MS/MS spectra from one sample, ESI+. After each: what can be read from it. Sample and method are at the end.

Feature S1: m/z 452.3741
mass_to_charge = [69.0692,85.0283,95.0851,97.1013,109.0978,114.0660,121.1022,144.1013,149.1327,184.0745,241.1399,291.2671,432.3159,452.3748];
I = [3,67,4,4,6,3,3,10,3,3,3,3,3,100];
ann = ["C5H9+","C4H5O2+","C7H11+","C7H13+","","","","C7H14NO2+","C11H17+","","","C20H35O+","","C27H50NO4+ precursor"]
Annotation: The ion is C27H50NO4+. Confidence 1.00. Retention 7.8 min.

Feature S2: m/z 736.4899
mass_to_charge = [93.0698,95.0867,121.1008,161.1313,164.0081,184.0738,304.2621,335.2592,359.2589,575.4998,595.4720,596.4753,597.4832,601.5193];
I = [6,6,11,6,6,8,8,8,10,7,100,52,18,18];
ann = ["C7H9+","","C9H13+","C12H17+","","C5H15NO4P+","C20H34NO+","","","","C39H63O4+","","","C39H69O4+"]
Annotation: The ion is C41H71NO8P+. Confidence 0.99. Retention 9.7 min.

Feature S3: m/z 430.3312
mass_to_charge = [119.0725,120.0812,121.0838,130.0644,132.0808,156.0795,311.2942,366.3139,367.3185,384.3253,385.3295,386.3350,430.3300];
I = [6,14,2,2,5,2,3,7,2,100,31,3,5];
ann = ["","C8H10N+","","","C9H10N+","","","C26H40N+ (loss of CH2O2 + H2O)","","C26H42NO+ (loss of CH2O2)","","","C27H44NO3+ precursor"]
Annotation: C27H44NO3+; most likely C27H43NO3 as [M+H]+. No structure assigned. Confidence 0.94. Retention 7.9 min.

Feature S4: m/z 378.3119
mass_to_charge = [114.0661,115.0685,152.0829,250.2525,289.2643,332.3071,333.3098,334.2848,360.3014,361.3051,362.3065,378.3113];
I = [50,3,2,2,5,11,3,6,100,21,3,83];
ann = ["C4H8N3O+","","","","C19H33N2+ (loss of C3H7NO2)","","","C20H36N3O+ (loss of C2H4O)","C22H38N3O+ (loss of H2O)","","","C22H40N3O2+ precursor"]
Annotation: The ion is C22H40N3O2+. Confidence 0.97. Retention 7.2 min.

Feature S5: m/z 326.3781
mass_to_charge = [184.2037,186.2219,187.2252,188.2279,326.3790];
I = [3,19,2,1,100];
ann = ["","C12H28N+","","","C22H48N+ precursor"]
Annotation: Didecyl-dimethylammonium, CCCCCCCCCC[N+](C)(C)CCCCCCCCCC or a close isomer (C22H48N, [M]+). Confidence 0.96. Retention 8.1 min.
Structure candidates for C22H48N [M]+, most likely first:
Didecyl-dimethylammonium, CCCCCCCCCC[N+](C)(C)CCCCCCCCCC, p=0.96
other, p=0.04

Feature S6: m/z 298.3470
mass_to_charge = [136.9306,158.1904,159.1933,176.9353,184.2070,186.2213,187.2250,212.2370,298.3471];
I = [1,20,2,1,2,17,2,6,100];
ann = ["","C10H24N+","","","","C12H28N+","","C14H30N+ (loss of C6H14)","C20H44N+ precursor"]
Annotation: The ion is C20H44N+. Confidence 1.00. Retention 7.4 min.

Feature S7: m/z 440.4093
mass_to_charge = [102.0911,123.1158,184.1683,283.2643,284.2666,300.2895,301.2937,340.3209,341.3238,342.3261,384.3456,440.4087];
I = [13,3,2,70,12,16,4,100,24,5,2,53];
ann = ["C5H12NO+","","","","","C18H38NO2+","","C21H42NO2+","","","","C27H54NO3+ precursor"]
Annotation: C27H54NO3+; most likely C27H53NO3 as [M+H]+. No structure assigned. Confidence 0.94. Retention 7.9 min.
Structure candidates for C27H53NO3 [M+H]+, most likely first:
CCCCCCCCCCCCCCCC(=O)OCCN1C(C)(C)CC(O)CC1(C)C (in silico), p=0.20
other, p=0.80

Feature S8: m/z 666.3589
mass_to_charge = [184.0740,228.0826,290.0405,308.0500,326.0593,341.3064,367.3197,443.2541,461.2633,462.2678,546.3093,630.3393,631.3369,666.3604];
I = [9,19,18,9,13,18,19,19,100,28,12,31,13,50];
ann = ["C5H15NO4P+","","C8H14NNaO7P+","","","C24H39N+•","C23H43O3+","C21H41NaO6P+","C21H43NaO7P+","","","","","C29H58NNaO12P+ precursor"]
Annotation: C29H58NNaO12P+; most likely C29H58NO12P as [M+Na]+. No structure assigned. Confidence 0.95. Retention 7.4 min.
Structure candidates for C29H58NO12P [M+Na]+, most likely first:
CCCCCCCCCCCCCCCCCC(=O)OCC(O)COP(=O)(O)OCCNCC1(O)OCC(O)C(O)C1O, p=0.11
CCCCCCCCCCCCCCCCCC(=O)OCC(O)COP(=O)(O)OCCNC1OC(CO)C(O)C(O)C1O (in silico), p=0.05
CCCCCCCCCCCCCCCCCC(=O)OC(CO)COP(=O)(O)OCCNCC1(O)OCC(O)C(O)C1O, p=0.04
other, p=0.80

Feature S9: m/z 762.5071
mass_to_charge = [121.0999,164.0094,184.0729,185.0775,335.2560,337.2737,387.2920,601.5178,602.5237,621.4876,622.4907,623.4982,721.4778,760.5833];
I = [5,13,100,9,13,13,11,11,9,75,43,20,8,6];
ann = ["","","C5H15NO4P+","","","C21H37O3+","C28H37N+•","C39H69O4+","","C41H65O4+","","","C41H70O8P+ (loss of C2H3N)",""]
Annotation: The ion is C43H73NO8P+. Confidence 0.98. Retention 10.0 min.

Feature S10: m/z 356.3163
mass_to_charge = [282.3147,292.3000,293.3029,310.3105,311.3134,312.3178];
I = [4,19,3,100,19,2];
ann = ["","C20H38N+ (loss of CH2O2 + H2O)","","C20H40NO+ (loss of CH2O2)","",""]
Annotation: C21H42NO3+; most likely C21H41NO3 as [M+H]+. No structure assigned. Confidence 1.00. Retention 7.3 min.

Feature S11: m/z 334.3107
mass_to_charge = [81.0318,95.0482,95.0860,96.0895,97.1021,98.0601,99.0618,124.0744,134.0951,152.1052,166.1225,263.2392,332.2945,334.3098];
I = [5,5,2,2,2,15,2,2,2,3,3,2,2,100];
ann = ["","C6H7O+","C7H11+","","","C5H8NO+","","","","","C10H16NO+","","","C22H40NO+ precursor"]
Annotation: The ion is C22H40NO+. Class: Pyrrolidines. Confidence 0.95. Retention 9.7 min.

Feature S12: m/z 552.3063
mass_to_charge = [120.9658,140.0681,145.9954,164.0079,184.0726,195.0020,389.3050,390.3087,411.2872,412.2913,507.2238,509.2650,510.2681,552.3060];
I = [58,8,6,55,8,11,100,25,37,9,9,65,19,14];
ann = ["","C5H11NNaO2+","","C2H8NNaO4P+","","C3H9NaO6P+","C25H41O3+","","","","","C25H43NaO7P+ (loss of C2H5N)","","C27H48NNaO7P+ precursor"]
Annotation: The ion is C27H48NNaO7P+. Confidence 0.99. Retention 7.2 min.

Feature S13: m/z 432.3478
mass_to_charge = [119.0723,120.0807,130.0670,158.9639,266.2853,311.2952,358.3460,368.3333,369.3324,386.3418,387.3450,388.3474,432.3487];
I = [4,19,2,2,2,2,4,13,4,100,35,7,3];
ann = ["","C8H10N+","","","","","C25H44N+ (loss of C2H2O3)","","","C26H44NO+ (loss of CH2O2)","","","C27H46NO3+ precursor"]
Annotation: C27H46NO3+; most likely C27H45NO3 as [M+H]+. No structure assigned. Confidence 0.97. Retention 8.4 min.

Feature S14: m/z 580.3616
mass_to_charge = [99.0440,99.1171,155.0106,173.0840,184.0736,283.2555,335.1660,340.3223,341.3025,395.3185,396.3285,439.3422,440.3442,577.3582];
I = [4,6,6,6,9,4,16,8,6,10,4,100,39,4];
ann = ["C5H7O2+","C7H15+","C3H8O5P+","","C5H15NO4P+","","","","","","","C26H47O5+","",""]
Annotation: The ion is C28H55NO9P+. Class: Glycerophospholipids. Confidence 0.98. Retention 8.0 min.

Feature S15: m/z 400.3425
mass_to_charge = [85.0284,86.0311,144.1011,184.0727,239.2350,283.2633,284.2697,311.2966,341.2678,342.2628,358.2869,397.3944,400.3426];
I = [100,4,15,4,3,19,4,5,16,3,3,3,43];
ann = ["C4H5O2+","","C7H14NO2+","","","C18H35O2+","","","C20H37O4+ (loss of C3H9N)","","","","C23H46NO4+ precursor"]
Annotation: Level 3: CAR 16:0 | C23H45NO4 | [M+H]+. Retention 7.5 min.

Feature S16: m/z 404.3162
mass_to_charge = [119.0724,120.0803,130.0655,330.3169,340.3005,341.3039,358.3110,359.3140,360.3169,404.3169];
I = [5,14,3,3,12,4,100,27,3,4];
ann = ["","C8H10N+","","","C24H38N+ (loss of CH2O2 + H2O)","","C24H40NO+ (loss of CH2O2)","","","C25H42NO3+ precursor"]
Annotation: C25H42NO3+; most likely C25H41NO3 as [M+H]+. No structure assigned. Confidence 0.87. Retention 7.7 min.

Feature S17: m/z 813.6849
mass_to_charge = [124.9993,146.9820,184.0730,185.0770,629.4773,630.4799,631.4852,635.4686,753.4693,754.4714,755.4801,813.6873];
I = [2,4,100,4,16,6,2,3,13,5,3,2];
ann = ["","","C5H15NO4P+","","","","","","","","","C47H94N2O6P+ precursor"]
Annotation: [M+H]+ of SM 42:2;O2, C47H93N2O6P. Confidence 0.92. Retention 9.0 min.

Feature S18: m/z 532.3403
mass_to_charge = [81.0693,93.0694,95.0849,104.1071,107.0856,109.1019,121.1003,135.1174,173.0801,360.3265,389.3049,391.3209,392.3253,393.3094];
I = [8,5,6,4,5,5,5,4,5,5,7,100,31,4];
ann = ["C6H9+","C7H9+","C7H11+","","C8H11+","C8H13+","C9H13+","C10H15+","C8H13O4+","C24H42NO+","C25H41O3+","C25H43O3+","",""]
Annotation: Lipid: LPE 22:3 (C27H50NO7P, [M+H]+). Retention 7.6 min.

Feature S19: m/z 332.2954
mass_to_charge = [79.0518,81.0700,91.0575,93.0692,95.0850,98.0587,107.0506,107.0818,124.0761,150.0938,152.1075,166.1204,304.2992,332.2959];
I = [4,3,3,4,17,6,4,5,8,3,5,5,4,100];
ann = ["","C6H9+","","C7H9+","C7H11+","","","","C7H10NO+","","C9H14NO+","","C21H38N+ (loss of CO)","C22H38NO+ precursor"]
Annotation: The ion is C22H38NO+. Confidence 0.93. Retention 9.2 min.

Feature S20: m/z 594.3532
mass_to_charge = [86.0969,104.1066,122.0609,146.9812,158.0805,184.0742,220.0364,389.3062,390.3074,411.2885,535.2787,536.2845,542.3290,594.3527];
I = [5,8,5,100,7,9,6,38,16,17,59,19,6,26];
ann = ["C5H12N+","C5H14NO+","","C2H5NaO4P+","C7H12NO3+","","","","","C27H39O3+","C27H45NaO7P+ (loss of C3H9N)","","","C30H54NNaO7P+ precursor"]
Annotation: C30H54NNaO7P+; most likely C30H54NO7P as [M+Na]+. No structure assigned. Class: Glycerophospholipids. Confidence 0.94. Retention 7.3 min.

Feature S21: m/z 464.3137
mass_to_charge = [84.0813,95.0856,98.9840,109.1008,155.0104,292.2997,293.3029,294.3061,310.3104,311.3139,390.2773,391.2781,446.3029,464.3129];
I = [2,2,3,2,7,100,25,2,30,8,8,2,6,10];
ann = ["","","","","C3H8O5P+","C20H38N+","","","C20H40NO+","","C20H41NO4P+ (loss of C3H6O2)","","C23H45NO5P+ (loss of H2O)","C23H47NO6P+ precursor"]
Annotation: C23H47NO6P+; most likely C23H46NO6P as [M+H]+. No structure assigned. Class: Glycerophospholipids. Confidence 0.99. Retention 7.4 min.
Structure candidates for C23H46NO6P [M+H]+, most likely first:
CCCCCC=CCC=CCCCCCCCCNCCOP(=O)(O)OCC(O)CO (in silico), p=0.14
other, p=0.86

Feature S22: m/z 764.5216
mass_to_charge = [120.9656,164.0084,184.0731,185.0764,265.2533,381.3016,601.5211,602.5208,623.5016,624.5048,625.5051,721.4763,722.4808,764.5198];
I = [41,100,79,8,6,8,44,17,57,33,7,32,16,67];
ann = ["","C2H8NNaO4P+","","","","","","","","","","C39H71NaO8P+ (loss of C2H5N)","","C41H76NNaO8P+ precursor"]
Annotation: The ion is C41H76NNaO8P+. Confidence 0.98. Retention 9.5 min.

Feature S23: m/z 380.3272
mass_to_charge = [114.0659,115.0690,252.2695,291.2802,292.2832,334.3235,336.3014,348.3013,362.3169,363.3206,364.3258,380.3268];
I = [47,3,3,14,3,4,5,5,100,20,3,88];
ann = ["C4H8N3O+","","","","","","C20H38N3O+ (loss of C2H4O)","C21H38N3O+ (loss of CH4O)","C22H40N3O+ (loss of H2O)","","","C22H42N3O2+ precursor"]
Annotation: C22H42N3O2+; most likely C22H41N3O2 as [M+H]+. No structure assigned. Confidence 0.91. Retention 7.6 min.

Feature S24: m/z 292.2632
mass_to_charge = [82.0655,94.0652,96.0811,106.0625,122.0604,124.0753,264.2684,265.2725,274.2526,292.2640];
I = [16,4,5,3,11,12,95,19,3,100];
ann = ["C5H8N+","","C6H10N+","","C7H8NO+","C7H10NO+","C18H34N+ (loss of CO)","","","C19H34NO+ precursor"]
Annotation: C19H34NO+; most likely C19H33NO as [M+H]+. No structure assigned. Confidence 0.98. Retention 8.8 min.
Structure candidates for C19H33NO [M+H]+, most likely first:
Mycalazal 14, CCCCCCCCCCCCCCc1ccc(C=O)[nH]1, p=0.16
4-tetradecyl-1H-pyrrole-2-carbaldehyde, CCCCCCCCCCCCCCc1c[nH]c(C=O)c1, p=0.04
CC(C)CCCCCCCCCCCc1ccc(C=O)[nH]1 (in silico), p=0.03
other, p=0.77

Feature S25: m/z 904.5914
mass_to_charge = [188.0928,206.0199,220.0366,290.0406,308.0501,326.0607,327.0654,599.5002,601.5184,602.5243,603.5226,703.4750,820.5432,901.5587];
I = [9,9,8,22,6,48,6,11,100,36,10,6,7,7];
ann = ["","","C7H11NO5P+","C14H10O7+•","","","","C39H67O4+","C39H69O4+","","","C34H72O12P+","",""]
Annotation: C47H87NO13P+; most likely C47H86NO13P as [M+H]+. No structure assigned. Confidence 0.92. Retention 10.8 min.
Structure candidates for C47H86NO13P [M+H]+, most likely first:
CCCCCC=CCC=CCCCCCCCC(=O)OC(COC(=O)CCCCCCCC=CCCCCCCCC)COP(=O)(O)OCCNCC1(O)OCC(O)C(O)C1O (in silico), p=0.10
other, p=0.90

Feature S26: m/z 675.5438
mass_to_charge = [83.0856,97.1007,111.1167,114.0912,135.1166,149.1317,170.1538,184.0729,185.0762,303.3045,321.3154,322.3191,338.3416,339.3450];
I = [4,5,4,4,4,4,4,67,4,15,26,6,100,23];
ann = ["","C7H13+","","","C10H15+","","","C5H15NO4P+","","C22H39+","C22H41O+","","C22H44NO+",""]
Annotation: Level 3: SM 32:1;O2 | C37H75N2O6P | [M+H]+. Retention 9.8 min.

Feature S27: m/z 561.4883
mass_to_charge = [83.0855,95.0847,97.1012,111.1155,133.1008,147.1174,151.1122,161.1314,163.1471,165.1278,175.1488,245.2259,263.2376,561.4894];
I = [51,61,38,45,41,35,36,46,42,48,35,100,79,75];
ann = ["C6H11+","C7H11+","C7H13+","","C10H13+","C11H15+","C10H15O+","C12H17+","C12H19+","C11H17O+","C13H19+","C18H29+","","C36H65O4+ precursor"]
Annotation: The ion is C36H65O4+. Confidence 1.00. Retention 8.7 min.

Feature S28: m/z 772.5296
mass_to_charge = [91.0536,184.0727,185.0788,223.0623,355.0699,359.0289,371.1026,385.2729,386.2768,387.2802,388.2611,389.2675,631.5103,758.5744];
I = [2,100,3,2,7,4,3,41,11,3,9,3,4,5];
ann = ["","C5H15NO4P+","","","","","","C25H37O3+","","","C20H39NO4P+","","",""]
Annotation: The ion is C45H75NO7P+. Confidence 0.93. Retention 10.6 min.

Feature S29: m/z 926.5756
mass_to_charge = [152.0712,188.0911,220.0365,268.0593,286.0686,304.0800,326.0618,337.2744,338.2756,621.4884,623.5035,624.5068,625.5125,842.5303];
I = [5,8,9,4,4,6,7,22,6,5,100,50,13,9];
ann = ["C8H10NO2+","C8H14NO4+","C7H11NO5P+","C15H10NO4+","C8H17NO8P+","C15H14NO6+","","C21H37O3+","","C41H65O4+","C41H67O4+","","","C48H77NO9P+ (loss of CH8O4)"]
Annotation: The ion is C49H85NO13P+. Confidence 0.96. Retention 10.1 min.

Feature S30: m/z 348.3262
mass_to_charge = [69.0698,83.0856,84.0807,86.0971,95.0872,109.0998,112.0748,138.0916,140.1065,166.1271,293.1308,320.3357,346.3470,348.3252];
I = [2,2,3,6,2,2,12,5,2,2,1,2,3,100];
ann = ["C5H9+","C6H11+","C5H10N+","C5H12N+","","","C6H10NO+","C8H12NO+","C8H14NO+","","","","","C23H42NO+ precursor"]
Annotation: The ion is C23H42NO+. Confidence 0.98. Retention 9.7 min.

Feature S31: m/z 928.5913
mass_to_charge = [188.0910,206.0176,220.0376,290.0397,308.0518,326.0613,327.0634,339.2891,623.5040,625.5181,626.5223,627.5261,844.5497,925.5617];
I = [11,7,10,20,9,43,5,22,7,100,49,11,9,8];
ann = ["C8H14NO4+","","C7H11NO5P+","","C10H15NO8P+","","","C21H39O3+","C41H67O4+","C41H69O4+","","","C48H79NO9P+ (loss of CH8O4)",""]
Annotation: C49H87NO13P+; most likely C49H86NO13P as [M+H]+. No structure assigned. Confidence 0.93. Retention 10.6 min.

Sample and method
Source given for the study: food metagenome
Instrument: maXis
Preparation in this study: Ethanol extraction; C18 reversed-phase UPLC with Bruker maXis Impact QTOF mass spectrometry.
Run details: method: C18 RP-UPLC, Bruker maXis Impact QTOF; extract: ethanol; material: food
Dataset: ONR - Human Diet - QTOF
